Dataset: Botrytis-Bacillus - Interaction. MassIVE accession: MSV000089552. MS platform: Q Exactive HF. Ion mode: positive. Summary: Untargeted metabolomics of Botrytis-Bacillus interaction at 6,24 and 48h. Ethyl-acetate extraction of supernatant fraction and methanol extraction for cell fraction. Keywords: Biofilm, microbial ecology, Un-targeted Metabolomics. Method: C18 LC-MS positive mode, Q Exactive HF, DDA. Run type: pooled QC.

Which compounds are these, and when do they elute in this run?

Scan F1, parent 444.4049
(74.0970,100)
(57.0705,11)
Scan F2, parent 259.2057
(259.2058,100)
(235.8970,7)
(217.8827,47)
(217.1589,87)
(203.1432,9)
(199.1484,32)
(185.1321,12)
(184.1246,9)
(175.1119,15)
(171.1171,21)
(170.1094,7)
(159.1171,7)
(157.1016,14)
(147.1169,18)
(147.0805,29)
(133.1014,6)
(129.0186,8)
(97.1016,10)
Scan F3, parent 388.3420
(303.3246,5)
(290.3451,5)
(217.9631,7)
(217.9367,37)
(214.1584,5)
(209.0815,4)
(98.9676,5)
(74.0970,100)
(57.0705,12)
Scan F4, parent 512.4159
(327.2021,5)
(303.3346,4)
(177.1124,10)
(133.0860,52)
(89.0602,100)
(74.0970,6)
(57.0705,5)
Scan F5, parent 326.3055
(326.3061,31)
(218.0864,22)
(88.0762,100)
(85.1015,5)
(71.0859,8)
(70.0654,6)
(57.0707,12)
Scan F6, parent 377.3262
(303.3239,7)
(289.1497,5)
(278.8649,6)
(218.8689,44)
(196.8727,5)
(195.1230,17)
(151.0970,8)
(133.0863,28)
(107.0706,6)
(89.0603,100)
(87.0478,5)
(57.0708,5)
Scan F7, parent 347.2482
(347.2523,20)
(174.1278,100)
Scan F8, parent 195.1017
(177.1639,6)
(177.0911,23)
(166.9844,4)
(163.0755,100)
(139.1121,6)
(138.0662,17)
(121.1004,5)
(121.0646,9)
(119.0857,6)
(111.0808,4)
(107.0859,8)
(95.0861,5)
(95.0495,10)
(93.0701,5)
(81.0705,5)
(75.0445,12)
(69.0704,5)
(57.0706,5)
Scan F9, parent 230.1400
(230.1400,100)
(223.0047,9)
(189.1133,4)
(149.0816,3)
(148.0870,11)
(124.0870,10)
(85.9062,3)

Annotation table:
F1 (444.4049): Ion formula C26H54NO4+; adduct and structure open. Class: Glycerolipids. Eluted at 7.5 min.
Structure candidates for C26H53NO4 [M+H]+, most likely first: 0.22 (1-hydroxy-3-octadecoxypropan-2-yl) N-butylcarbamate, CCCCCCCCCCCCCCCCCCOCC(CO)OC(=O)NCCCC | 0.78 none of these
Peaks: m/z 74.0970 C4H12N+ | m/z 57.0705 C4H9+
F2 (259.2057): Ion formula C18H27O+; adduct and structure open. Eluted at 6.0 min.
Peaks: m/z 259.2058 C18H27O+ precursor | m/z 217.1589 C15H21O+ (loss of C3H6) | m/z 203.1432 C14H19O+ (loss of C4H8) | m/z 199.1484 C15H19+ (loss of C3H8O) | m/z 185.1321 C14H17+ (loss of C4H10O) | m/z 175.1119 C12H15O+ (loss of C6H12) | m/z 171.1171 C13H15+ (loss of C5H12O) | m/z 159.1171 C12H15+ | m/z 157.1016 C12H13+ | m/z 147.1169 C11H15+ | m/z 147.0805 C10H11O+ | m/z 133.1014 C10H13+ | m/z 97.1016 C7H13+
F3 (388.3420): Ion formula C22H46NO4+; adduct and structure open. This ion alone may not settle the call. Eluted at 6.2 min.
Peaks: m/z 74.0970 C4H12N+ | m/z 57.0705 C4H9+
F4 (512.4159): Likely formula C26H54O8 ([M+NH4]+, ion C26H58NO8+). Class: Organooxygen compounds. Eluted at 5.9 min.
Structure candidates for C26H54O8 [M+NH4]+, most likely first: 0.30 Dodecylheptaglycol, CCCCCCCCCCCCOCCOCCOCCOCCOCCOCCOCCO | 0.05 CCCCCCCCCCC(C)OCCOCCOCCOCCOCCOCCOCCO (in silico) | 0.65 none of these
Peaks: m/z 327.2021 C14H31O8+ | m/z 177.1124 C8H17O4+ | m/z 133.0860 C6H13O3+ | m/z 89.0602 C4H9O2+ | m/z 57.0705 C4H9+
F5 (326.3055): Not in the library, but it fragments like Palmitoylethanolamide (CCCCCCCCCCCCCCCC(=O)NCCO) offset by +26.0157 = +C2H2. Formula C20H39NO2, [M+H]+. Likely change: C2H2 more (two carbons and a double bond). The link is tentative. Eluted at 6.3 min.
Peaks: m/z 326.3061 C20H40NO2+ precursor | m/z 88.0762 C4H10NO+ | m/z 85.1015 C6H13+ | m/z 71.0859 C5H11+ | m/z 70.0654 C4H8N+ | m/z 57.0707 C4H9+
F6 (377.3262): Likely formula C21H44O5 ([M+H]+, ion C21H45O5+). Eluted at 6.0 min.
Structure candidates for C21H44O5 [M+H]+, most likely first: 0.46 2-[2-[2-(2-tridecoxyethoxy)ethoxy]ethoxy]ethanol, CCCCCCCCCCCCCOCCOCCOCCOCCO | 0.54 none of these
Peaks: m/z 195.1230 C8H19O5+ | m/z 151.0970 C6H15O4+ | m/z 107.0706 C4H11O3+ | m/z 57.0708 C4H9+
F7 (347.2482): Ion formula C24H31N2+; adduct and structure open. Eluted at 6.3 min.
Peaks: m/z 347.2523 C24H31N2+ precursor | m/z 174.1278 C12H16N+
F8 (195.1017): Ion formula C11H15O3+; adduct and structure open. Eluted at 5.8 min.
Peaks: m/z 177.0911 C11H13O2+ (loss of H2O) | m/z 163.0755 C10H11O2+ (loss of CH4O) | m/z 139.1121 C9H15O+ (loss of C2O2) | m/z 121.0646 C8H9O+ (loss of C3H6O2) | m/z 119.0857 C9H11+ (loss of C2H4O3) | m/z 111.0808 C7H11O+ (loss of C4H4O2) | m/z 107.0859 C8H11+ (loss of C3H4O3) | m/z 95.0861 C7H11+ | m/z 95.0495 C6H7O+ | m/z 93.0701 C7H9+ | m/z 81.0705 C6H9+ | m/z 75.0445 C3H7O2+ | m/z 69.0704 C5H9+ | m/z 57.0706 C4H9+
F9 (230.1400): Ion formula C12H16N5+; adduct and structure open. Eluted at 8.2 min.
Peaks: m/z 230.1400 C12H16N5+ precursor | m/z 189.1133 C10H13N4+ (loss of C2H3N) | m/z 149.0816 C7H9N4+ (loss of C5H7N) | m/z 148.0870 C8H10N3+ (loss of C4H6N2) | m/z 124.0870 C6H10N3+
